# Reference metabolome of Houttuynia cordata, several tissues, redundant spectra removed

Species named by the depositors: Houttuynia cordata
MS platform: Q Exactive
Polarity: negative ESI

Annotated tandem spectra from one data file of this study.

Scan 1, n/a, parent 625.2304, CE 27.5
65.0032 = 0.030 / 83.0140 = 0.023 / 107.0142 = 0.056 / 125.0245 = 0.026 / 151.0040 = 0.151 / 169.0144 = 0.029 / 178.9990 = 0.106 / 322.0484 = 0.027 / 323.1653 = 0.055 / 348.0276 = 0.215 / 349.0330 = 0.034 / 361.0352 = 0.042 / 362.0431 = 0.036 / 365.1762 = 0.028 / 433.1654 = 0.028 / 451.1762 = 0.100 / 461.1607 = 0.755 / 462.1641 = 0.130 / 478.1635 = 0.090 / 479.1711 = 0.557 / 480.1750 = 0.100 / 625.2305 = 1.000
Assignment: No annotation.

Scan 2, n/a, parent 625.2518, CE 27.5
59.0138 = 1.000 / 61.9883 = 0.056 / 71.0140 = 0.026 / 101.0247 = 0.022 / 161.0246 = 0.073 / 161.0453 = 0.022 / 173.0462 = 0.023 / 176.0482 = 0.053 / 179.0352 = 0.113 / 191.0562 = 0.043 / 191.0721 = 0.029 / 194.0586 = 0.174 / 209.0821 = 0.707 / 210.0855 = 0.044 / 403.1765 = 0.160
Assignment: Unknown.

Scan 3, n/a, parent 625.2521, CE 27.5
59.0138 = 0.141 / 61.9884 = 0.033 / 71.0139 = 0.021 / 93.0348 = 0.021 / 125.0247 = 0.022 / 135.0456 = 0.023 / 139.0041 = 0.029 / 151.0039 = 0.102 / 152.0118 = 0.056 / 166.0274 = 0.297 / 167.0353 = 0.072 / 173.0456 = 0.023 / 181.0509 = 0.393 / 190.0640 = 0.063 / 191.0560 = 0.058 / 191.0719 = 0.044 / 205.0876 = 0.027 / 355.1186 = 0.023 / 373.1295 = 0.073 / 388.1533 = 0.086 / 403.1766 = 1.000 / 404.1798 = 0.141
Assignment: Unknown.

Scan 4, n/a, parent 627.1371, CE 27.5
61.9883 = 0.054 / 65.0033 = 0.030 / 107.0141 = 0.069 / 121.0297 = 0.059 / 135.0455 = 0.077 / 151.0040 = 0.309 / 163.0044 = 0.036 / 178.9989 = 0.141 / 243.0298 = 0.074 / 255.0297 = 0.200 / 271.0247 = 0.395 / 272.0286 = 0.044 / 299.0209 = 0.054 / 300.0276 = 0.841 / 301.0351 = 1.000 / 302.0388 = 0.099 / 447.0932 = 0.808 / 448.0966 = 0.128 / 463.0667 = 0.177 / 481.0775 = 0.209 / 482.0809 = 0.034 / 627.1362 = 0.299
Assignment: Unknown.

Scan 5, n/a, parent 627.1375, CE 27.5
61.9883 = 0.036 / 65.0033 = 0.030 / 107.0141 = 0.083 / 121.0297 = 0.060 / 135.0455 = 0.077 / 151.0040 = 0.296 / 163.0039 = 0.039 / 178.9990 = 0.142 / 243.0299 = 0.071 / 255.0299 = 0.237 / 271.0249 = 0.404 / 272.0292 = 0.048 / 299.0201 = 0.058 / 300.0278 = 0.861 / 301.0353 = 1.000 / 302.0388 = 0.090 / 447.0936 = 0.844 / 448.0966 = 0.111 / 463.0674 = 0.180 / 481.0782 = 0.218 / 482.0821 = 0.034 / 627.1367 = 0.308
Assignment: Unknown.
